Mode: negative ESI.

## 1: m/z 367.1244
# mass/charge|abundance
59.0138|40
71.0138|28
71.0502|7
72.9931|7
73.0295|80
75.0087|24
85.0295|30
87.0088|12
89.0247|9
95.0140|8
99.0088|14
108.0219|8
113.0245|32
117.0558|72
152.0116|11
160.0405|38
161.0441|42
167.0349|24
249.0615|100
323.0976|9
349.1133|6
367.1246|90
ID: Likely formula C14H24O11 ([M-H]-, ion C14H23O11-). Energy setting: 27.5.
Peaks:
  59.0138: C2H3O2-
  71.0138: C3H3O2-
  71.0502: C4H7O-
  72.9931: C2HO3-
  73.0295: C3H5O2-
  75.0087: C2H3O3-
  85.0295: C4H5O2-
  87.0088: C3H3O3-
  89.0247: C3H5O3-
  95.0140: C5H3O2-
  99.0088: C4H3O3-
  113.0245: C5H5O3-
  117.0558: C5H9O3-
  152.0116: C7H4O4-•
  167.0349: C8H7O4-
  249.0615: C9H13O8-
  367.1246: C14H23O11- (precursor)

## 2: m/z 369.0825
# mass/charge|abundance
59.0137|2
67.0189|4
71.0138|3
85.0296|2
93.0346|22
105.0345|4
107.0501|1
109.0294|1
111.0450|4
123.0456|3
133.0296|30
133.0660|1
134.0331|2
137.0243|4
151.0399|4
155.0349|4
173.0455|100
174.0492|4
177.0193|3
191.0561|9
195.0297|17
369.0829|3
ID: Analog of 4-P-Coumaroylquinic acid (O=C(C=Cc1ccc(O)cc1)OC1C(O)CC(O)(C(=O)O)CC1O); mass difference +31.9898, +O2. (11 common, 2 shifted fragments) Likely C16H18O10, observed as [M-H]-. Reads as two more oxygens. The formula is firmer than the structure. Energy setting: 27.5.
Peaks:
  59.0137: C2H3O2-
  67.0189: C4H3O-
  71.0138: C3H3O2-
  85.0296: C4H5O2-
  93.0346: C6H5O-
  109.0294: C6H5O2-
  111.0450: C6H7O2-
  137.0243: C7H5O3-
  151.0399: C8H7O3-
  155.0349: C7H7O4-
  173.0455: C7H9O5-
  191.0561: C7H11O6-
  195.0297: C9H7O5-
  369.0829: C16H17O10- (precursor)

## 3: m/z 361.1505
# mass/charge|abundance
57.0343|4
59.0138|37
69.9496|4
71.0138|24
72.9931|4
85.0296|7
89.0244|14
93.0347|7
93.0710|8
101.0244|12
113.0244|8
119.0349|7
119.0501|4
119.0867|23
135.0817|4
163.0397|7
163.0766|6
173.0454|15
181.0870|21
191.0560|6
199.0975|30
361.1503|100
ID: Likely formula C16H26O9 ([M-H]-, ion C16H25O9-). Energy setting: 27.5.
Peaks:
  57.0343: C3H5O-
  59.0138: C2H3O2-
  71.0138: C3H3O2-
  72.9931: C2HO3-
  85.0296: C4H5O2-
  89.0244: C3H5O3-
  93.0347: C6H5O-
  93.0710: C7H9-
  101.0244: C4H5O3-
  113.0244: C5H5O3-
  119.0349: C4H7O4-
  119.0501: C8H7O-
  119.0867: C9H11-
  135.0817: C9H11O-
  163.0397: C9H7O3-
  163.0766: C10H11O2-
  173.0454: C7H9O5-
  181.0870: C10H13O3-
  191.0560: C7H11O6-
  199.0975: C10H15O4-
  361.1503: C16H25O9- (precursor)

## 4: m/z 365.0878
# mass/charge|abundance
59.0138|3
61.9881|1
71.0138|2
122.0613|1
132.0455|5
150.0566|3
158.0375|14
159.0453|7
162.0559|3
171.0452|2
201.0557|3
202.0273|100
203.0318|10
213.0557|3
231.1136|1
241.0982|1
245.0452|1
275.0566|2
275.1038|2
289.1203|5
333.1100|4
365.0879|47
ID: 1-hydroxy-4-[(2S,3R,4S,5S,6R)-3,4,5-trihydroxy-6-(hydroxymethyl)oxan-2-yl]oxynaphthalene-2-carboxylic acid, C17H18O9, [M-H]-, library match (level 2). SMILES O=C(O)c1cc(OC2OC(CO)C(O)C(O)C2O)c2ccccc2c1O Regioisomers cannot be ruled out by MS2. Energy setting: 27.5.
Peaks:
  158.0375: C10H6O2-•
  159.0453: C10H7O2-
  171.0452: C11H7O2-
  201.0557: C12H9O3-
  202.0273: C11H6O4-•
  213.0557: C13H9O3-
  365.0879: C17H17O9- (precursor)

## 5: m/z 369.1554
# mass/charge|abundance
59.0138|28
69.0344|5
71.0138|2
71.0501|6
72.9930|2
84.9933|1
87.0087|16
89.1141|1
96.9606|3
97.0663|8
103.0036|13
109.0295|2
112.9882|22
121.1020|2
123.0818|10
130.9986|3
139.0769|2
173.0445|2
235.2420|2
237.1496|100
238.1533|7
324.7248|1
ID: Likely formula C18H26O8 ([M-H]-, ion C18H25O8-). Energy setting: 27.5.
Peaks:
  59.0138: C2H3O2-
  69.0344: C4H5O-
  71.0501: C4H7O-
  87.0087: C3H3O3-
  97.0663: C6H9O-
  103.0036: C3H3O4-
  112.9882: C4HO4-
  123.0818: C8H11O-
  237.1496: C14H21O3-

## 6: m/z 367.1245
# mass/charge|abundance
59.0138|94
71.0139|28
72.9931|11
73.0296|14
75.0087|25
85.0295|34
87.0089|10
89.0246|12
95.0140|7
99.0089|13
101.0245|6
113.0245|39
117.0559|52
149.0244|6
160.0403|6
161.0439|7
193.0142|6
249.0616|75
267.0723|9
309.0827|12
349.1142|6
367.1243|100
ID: Ion formula C14H23O11-; adduct and structure open. Energy setting: 27.5.
Peaks:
  59.0138: C2H3O2-
  71.0139: C3H3O2-
  72.9931: C2HO3-
  73.0296: C3H5O2-
  75.0087: C2H3O3-
  85.0295: C4H5O2-
  87.0089: C3H3O3-
  89.0246: C3H5O3-
  95.0140: C5H3O2-
  99.0089: C4H3O3-
  101.0245: C4H5O3-
  113.0245: C5H5O3-
  117.0559: C5H9O3-
  149.0244: C8H5O3-
  193.0142: C9H5O5-
  249.0616: C9H13O8-
  267.0723: C9H15O9-
  309.0827: C11H17O10- (loss of C3H6O)
  349.1142: C14H21O10- (loss of H2O)
  367.1243: C14H23O11- (precursor)

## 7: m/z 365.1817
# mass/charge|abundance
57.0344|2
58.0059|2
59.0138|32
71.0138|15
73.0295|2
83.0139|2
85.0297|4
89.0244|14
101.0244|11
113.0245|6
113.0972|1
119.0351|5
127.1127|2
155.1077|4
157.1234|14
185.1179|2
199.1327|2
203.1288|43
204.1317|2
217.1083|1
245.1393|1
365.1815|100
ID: Likely formula C16H30O9 ([M-H]-, ion C16H29O9-). Energy setting: 27.5.
Peaks:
  57.0344: C3H5O-
  59.0138: C2H3O2-
  71.0138: C3H3O2-
  73.0295: C3H5O2-
  85.0297: C4H5O2-
  89.0244: C3H5O3-
  101.0244: C4H5O3-
  113.0245: C5H5O3-
  119.0351: C4H7O4-
  155.1077: C9H15O2-
  157.1234: C9H17O2-
  185.1179: C10H17O3-
  203.1288: C10H19O4-
  365.1815: C16H29O9- (precursor)

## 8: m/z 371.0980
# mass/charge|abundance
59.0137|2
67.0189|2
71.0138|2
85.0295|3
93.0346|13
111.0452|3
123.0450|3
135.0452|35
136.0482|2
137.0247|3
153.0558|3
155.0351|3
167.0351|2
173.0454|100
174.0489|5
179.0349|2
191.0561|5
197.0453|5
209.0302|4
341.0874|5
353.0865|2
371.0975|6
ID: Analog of 4-P-Coumaroylquinic acid (O=C(C=Cc1ccc(O)cc1)OC1C(O)CC(O)(C(=O)O)CC1O); mass difference +34.0055, +H2O2. (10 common, 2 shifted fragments) So [M-H]- of C16H20O10. The link is tentative. Energy setting: 27.5.
Peaks:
  59.0137: C2H3O2-
  67.0189: C4H3O-
  71.0138: C3H3O2-
  85.0295: C4H5O2-
  93.0346: C6H5O-
  111.0452: C6H7O2-
  137.0247: C7H5O3-
  153.0558: C8H9O3-
  155.0351: C7H7O4-
  173.0454: C7H9O5-
  191.0561: C7H11O6-
  197.0453: C9H9O5-
  371.0975: C16H19O10- (precursor)

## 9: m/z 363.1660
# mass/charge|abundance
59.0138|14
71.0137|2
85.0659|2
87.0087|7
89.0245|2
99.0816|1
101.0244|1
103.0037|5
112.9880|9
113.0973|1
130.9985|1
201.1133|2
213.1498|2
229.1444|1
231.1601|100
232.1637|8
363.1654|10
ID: Tentative composition C16H27O9-. Energy setting: 27.5.
Peaks:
  59.0138: C2H3O2-
  87.0087: C3H3O3-
  103.0037: C3H3O4-
  112.9880: C4HO4-
  231.1601: C12H23O4-
  363.1654: C16H27O9- (precursor)

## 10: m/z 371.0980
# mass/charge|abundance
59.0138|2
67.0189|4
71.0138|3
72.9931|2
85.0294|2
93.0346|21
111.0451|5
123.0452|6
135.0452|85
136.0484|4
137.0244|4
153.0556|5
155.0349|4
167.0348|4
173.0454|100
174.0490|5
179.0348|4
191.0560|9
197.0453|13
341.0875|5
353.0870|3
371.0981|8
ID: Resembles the [M-H]- spectrum of Cryptochlorogenic acid (O=C(C=Cc1ccc(O)c(O)c1)OC1C(O)CC(O)(C(=O)O)CC1O, m/z 353.0878); the precursor differs by +H2O. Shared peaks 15, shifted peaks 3. That gives C16H19O10-. The scaffold is a hypothesis. Energy setting: 27.5.
Peaks:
  59.0138: C2H3O2-
  67.0189: C4H3O-
  85.0294: C4H5O2-
  93.0346: C6H5O-
  111.0451: C6H7O2-
  123.0452: C7H7O2-
  135.0452: C8H7O2-
  137.0244: C7H5O3-
  153.0556: C8H9O3-
  155.0349: C7H7O4-
  173.0454: C7H9O5-
  179.0348: C9H7O4-
  191.0560: C7H11O6-
  197.0453: C9H9O5-
  371.0981: C16H19O10- (precursor)

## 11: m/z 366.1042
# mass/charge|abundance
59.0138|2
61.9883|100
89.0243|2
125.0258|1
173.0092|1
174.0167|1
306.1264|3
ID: Precursor ion composition C13H20NO11-; no structure assigned. Energy setting: 27.5.

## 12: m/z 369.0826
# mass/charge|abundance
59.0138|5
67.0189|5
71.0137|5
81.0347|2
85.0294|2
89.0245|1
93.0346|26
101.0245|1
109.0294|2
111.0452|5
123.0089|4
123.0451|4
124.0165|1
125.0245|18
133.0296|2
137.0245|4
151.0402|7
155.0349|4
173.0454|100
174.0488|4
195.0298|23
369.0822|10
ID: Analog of 4-P-Coumaroylquinic acid (O=C(C=Cc1ccc(O)cc1)OC1C(O)CC(O)(C(=O)O)CC1O); mass difference +31.9898, +O2. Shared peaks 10, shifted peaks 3. Formula C16H18O10, [M-H]-. Suggests two more oxygens. The link is tentative. Energy setting: 27.5.
Peaks:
  59.0138: C2H3O2-
  67.0189: C4H3O-
  71.0137: C3H3O2-
  81.0347: C5H5O-
  85.0294: C4H5O2-
  89.0245: C3H5O3-
  93.0346: C6H5O-
  101.0245: C4H5O3-
  109.0294: C6H5O2-
  111.0452: C6H7O2-
  125.0245: C6H5O3-
  137.0245: C7H5O3-
  151.0402: C8H7O3-
  155.0349: C7H7O4-
  173.0454: C7H9O5-
  195.0298: C9H7O5-
  369.0822: C16H17O10- (precursor)

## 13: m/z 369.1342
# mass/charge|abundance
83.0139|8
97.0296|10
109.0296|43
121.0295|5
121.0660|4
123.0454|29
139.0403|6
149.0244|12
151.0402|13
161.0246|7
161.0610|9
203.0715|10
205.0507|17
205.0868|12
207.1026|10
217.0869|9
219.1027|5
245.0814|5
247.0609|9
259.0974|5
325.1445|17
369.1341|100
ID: Likely formula C21H22O6 ([M-H]-, ion C21H21O6-). Likely class: Flavonoids. Energy setting: 27.5.
Peaks:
  83.0139: C4H3O2-
  97.0296: C5H5O2-
  109.0296: C6H5O2-
  121.0295: C7H5O2-
  121.0660: C8H9O-
  123.0454: C7H7O2-
  139.0403: C7H7O3-
  149.0244: C8H5O3-
  151.0402: C8H7O3-
  161.0246: C9H5O3-
  161.0610: C10H9O2-
  203.0715: C12H11O3-
  205.0507: C11H9O4-
  205.0868: C12H13O3-
  207.1026: C12H15O3-
  217.0869: C13H13O3-
  219.1027: C13H15O3-
  245.0814: C14H13O4-
  247.0609: C13H11O5-
  259.0974: C15H15O4-
  325.1445: C20H21O4- (loss of CO2)
  369.1341: C21H21O6- (precursor)

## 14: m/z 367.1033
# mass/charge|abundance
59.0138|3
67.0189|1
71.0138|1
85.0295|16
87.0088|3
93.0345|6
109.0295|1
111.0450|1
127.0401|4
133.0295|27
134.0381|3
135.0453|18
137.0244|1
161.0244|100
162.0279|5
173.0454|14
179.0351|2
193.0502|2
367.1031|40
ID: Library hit: Methyl chlorogenate; C17H20O9; [M-H]-; C(=O)(OC)C1(O)CC(O)C(O)C(OC(=O)C=Cc2ccc(O)c(O)c2)C1. Energy setting: 27.5.
Peaks:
  59.0138: C2H3O2- acetate or sugar cross-ring ion
  85.0295: C4H5O2-
  87.0088: C3H3O3-
  93.0345: C6H5O-
  109.0295: C6H5O2-
  127.0401: C6H7O3-
  133.0295: C8H5O2-
  135.0453: C8H7O2-
  161.0244: C9H5O3-
  173.0454: C7H9O5-
  179.0351: C9H7O4- caffeate
  193.0502: C10H9O4-
  367.1031: C17H19O9- (precursor)

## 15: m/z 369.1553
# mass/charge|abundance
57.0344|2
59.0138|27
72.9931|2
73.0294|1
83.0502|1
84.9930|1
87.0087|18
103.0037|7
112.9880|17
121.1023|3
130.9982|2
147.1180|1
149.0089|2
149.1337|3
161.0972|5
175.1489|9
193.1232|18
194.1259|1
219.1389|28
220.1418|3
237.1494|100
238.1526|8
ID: Likely formula C18H26O8 ([M-H]-, ion C18H25O8-). Energy setting: 27.5.
Peaks:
  59.0138: C2H3O2-
  87.0087: C3H3O3-
  103.0037: C3H3O4-
  112.9880: C4HO4-
  161.0972: C11H13O-
  175.1489: C13H19-
  193.1232: C12H17O2-
  219.1389: C14H19O2-
  237.1494: C14H21O3-

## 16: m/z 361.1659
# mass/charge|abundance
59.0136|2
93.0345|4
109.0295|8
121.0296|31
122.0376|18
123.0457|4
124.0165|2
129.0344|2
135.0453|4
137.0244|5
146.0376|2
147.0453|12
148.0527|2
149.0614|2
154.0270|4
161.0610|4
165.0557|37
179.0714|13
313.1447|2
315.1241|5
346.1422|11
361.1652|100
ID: C20H26O6, seen as [M-H]-. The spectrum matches Secoisolariciresinol, COc1cc(CC(CO)C(CO)Cc2ccc(O)c(OC)c2)ccc1O (MSI level 2). Energy setting: 27.5.
Peaks:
  93.0345: C6H5O-
  109.0295: C6H5O2-
  121.0296: C7H5O2-
  122.0376: C7H6O2-•
  123.0457: C7H7O2-
  129.0344: C9H5O-
  135.0453: C8H7O2-
  137.0244: C7H5O3-
  147.0453: C9H7O2-
  149.0614: C9H9O2-
  161.0610: C10H9O2-
  165.0557: C9H9O3-
  179.0714: C10H11O3-
  315.1241: C18H19O5- (loss of C2H6O)
  346.1422: C19H22O6-•
  361.1652: C20H25O6- (precursor)

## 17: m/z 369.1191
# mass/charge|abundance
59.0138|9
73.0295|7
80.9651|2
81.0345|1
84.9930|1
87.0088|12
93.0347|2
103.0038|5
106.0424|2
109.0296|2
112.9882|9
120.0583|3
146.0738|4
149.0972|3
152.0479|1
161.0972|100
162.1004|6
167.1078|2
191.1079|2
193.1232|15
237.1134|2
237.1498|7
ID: Tentative composition C17H21O9-. Energy setting: 27.5.
Peaks:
  59.0138: C2H3O2-
  73.0295: C3H5O2-
  87.0088: C3H3O3-
  103.0038: C3H3O4-
  112.9882: C4HO4-
  161.0972: C11H13O-
  193.1232: C12H17O2-
  237.1498: C14H21O3-

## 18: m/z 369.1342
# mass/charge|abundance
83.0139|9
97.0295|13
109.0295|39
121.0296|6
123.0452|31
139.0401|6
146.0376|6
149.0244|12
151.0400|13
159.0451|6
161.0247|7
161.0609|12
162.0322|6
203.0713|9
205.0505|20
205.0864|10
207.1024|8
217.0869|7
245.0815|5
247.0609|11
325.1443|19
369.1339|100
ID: Likely formula C21H22O6 ([M-H]-, ion C21H21O6-). Energy setting: 27.5.
Peaks:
  83.0139: C4H3O2-
  97.0295: C5H5O2-
  109.0295: C6H5O2-
  121.0296: C7H5O2-
  123.0452: C7H7O2-
  139.0401: C7H7O3-
  146.0376: C9H6O2-•
  149.0244: C8H5O3-
  151.0400: C8H7O3-
  159.0451: C10H7O2-
  161.0247: C9H5O3-
  161.0609: C10H9O2-
  162.0322: C9H6O3-•
  203.0713: C12H11O3-
  205.0505: C11H9O4-
  205.0864: C12H13O3-
  207.1024: C12H15O3-
  217.0869: C13H13O3-
  245.0815: C14H13O4-
  247.0609: C13H11O5-
  325.1443: C20H21O4- (loss of CO2)
  369.1339: C21H21O6- (precursor)

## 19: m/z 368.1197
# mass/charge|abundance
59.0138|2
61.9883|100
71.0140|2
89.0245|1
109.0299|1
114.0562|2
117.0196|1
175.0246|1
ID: Precursor ion composition C13H22NO11-; no structure assigned. Energy setting: 27.5.

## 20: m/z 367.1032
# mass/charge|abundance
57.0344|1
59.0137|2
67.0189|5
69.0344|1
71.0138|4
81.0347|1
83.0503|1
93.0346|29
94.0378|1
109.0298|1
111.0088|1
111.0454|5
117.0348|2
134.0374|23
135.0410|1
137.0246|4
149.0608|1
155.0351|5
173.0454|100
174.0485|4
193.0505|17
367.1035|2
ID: 3-O-Feruloylquinic acid, COc1cc(C=CC(=O)OC2CC(O)(C(=O)O)CC(O)C2O)ccc1O or a close isomer (C17H20O9, [M-H]-). Energy setting: 27.5.
Peaks:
  67.0189: C4H3O-
  93.0346: C6H5O-
  111.0454: C6H7O2-
  134.0374: C8H6O2-•
  137.0246: C7H5O3-
  155.0351: C7H7O4-
  173.0454: C7H9O5-
  193.0505: C10H9O4-
  367.1035: C17H19O9- (precursor)
Possible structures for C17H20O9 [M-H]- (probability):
  4-Feruloylquinic acid, COc1cc(C=CC(=O)OC2C(O)CC(O)(C(=O)O)CC2O)ccc1O 0.20
  3-O-Feruloylquinic acid, COc1cc(C=CC(=O)OC2CC(O)(C(=O)O)CC(O)C2O)ccc1O 0.10
  COc1ccc(C=CC(=O)OC2C(O)CC(O)(C(=O)O)CC2O)cc1O 0.10
  none of these 0.60

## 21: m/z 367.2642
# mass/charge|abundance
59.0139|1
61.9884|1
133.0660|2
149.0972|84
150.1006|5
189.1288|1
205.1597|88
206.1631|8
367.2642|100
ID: Likely formula C25H36O2 ([M-H]-, ion C25H35O2-). Energy setting: 27.5.
Peaks:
  149.0972: C10H13O-
  205.1597: C14H21O-
  367.2642: C25H35O2- (precursor)
Possible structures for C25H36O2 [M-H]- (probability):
  CC(C)(C)CC(C)(C)c1ccc(O)c(Cc2cc(C(C)(C)C)ccc2O)c1 (in silico) 0.18
  CC(C)(C)c1cc(Cc2cccc(C(C)(C)C)c2O)c(O)c(C(C)(C)C)c1 0.04
  CC(C)(C)c1ccc(O)c(Cc2cc(C(C)(C)C)cc(C(C)(C)C)c2O)c1 (in silico) 0.03
  none of these 0.75

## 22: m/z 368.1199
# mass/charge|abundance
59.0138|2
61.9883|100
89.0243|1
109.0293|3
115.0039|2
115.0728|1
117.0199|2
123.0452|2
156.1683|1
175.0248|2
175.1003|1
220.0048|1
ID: Formula only (level 4): ion C13H22NO11-; adduct uncertain. Energy setting: 27.5.

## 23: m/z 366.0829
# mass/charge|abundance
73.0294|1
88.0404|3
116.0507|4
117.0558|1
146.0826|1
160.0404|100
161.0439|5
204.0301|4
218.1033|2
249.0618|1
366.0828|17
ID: Likely formula C16H17NO9 ([M-H]-, ion C16H16NO9-). Energy setting: 27.5.
Peaks:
  160.0404: C9H6NO2-
  204.0301: C10H6NO4-
  366.0828: C16H16NO9- (precursor)
Possible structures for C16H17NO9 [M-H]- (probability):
  Xanthurenate-8-O-glucoside, O=C(O)c1cc(O)c2cccc(OC3OC(CO)C(O)C(O)C3O)c2n1 0.35
  Zeanoside B, O=C(O)c1cc(=O)[nH]c2c(OC3OC(CO)C(O)C(O)C3O)cccc12 0.16
  O=C(O)c1cc(OC2OC(CO)C(O)C(O)C2O)nc2c(O)cccc12 (in silico) 0.03
  none of these 0.46

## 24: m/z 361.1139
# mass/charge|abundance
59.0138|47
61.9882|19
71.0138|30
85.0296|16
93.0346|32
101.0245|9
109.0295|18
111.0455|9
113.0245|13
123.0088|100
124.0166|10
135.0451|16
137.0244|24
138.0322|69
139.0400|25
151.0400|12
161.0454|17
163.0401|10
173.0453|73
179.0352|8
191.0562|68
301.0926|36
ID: Ion formula C15H21O10-; adduct and structure open. Likely class: Organooxygen compounds. Energy setting: 27.5.
Peaks:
  59.0138: C2H3O2-
  71.0138: C3H3O2-
  85.0296: C4H5O2-
  93.0346: C6H5O-
  101.0245: C4H5O3-
  109.0295: C6H5O2-
  111.0455: C6H7O2-
  113.0245: C5H5O3-
  124.0166: C6H4O3-•
  135.0451: C8H7O2-
  137.0244: C7H5O3-
  138.0322: C7H6O3-•
  139.0400: C7H7O3-
  151.0400: C8H7O3-
  161.0454: C6H9O5-
  163.0401: C9H7O3-
  173.0453: C7H9O5-
  179.0352: C9H7O4-
  191.0562: C7H11O6-
  301.0926: C13H17O8- (loss of C2H4O2)

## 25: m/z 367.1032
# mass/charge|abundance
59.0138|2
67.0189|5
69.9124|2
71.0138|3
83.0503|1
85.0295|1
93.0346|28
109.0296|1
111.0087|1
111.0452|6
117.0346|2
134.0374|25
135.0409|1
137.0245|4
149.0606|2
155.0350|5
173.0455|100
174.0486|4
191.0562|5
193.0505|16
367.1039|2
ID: C17H20O9, seen as [M-H]-. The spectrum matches 4-Feruloylquinic acid, COc1cc(C=CC(=O)OC2C(O)CC(O)(C(=O)O)CC2O)ccc1O (MSI level 2). Energy setting: 27.5.
Peaks:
  59.0138: C2H3O2- acetate or sugar cross-ring ion
  67.0189: C4H3O-
  71.0138: C3H3O2-
  83.0503: C5H7O-
  85.0295: C4H5O2-
  93.0346: C6H5O-
  109.0296: C6H5O2-
  111.0087: C5H3O3-
  111.0452: C6H7O2-
  117.0346: C8H5O-
  134.0374: C8H6O2-•
  137.0245: C7H5O3-
  149.0606: C9H9O2-
  155.0350: C7H7O4-
  173.0455: C7H9O5-
  191.0562: C7H11O6- quinate
  193.0505: C10H9O4-
  367.1039: C17H19O9- (precursor)

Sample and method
Source given for the study: Tamarindus indica
Acquired on: Q Exactive
Title: Reference metabolome of Tamarindus indica, several tissues, redundant spectra removed
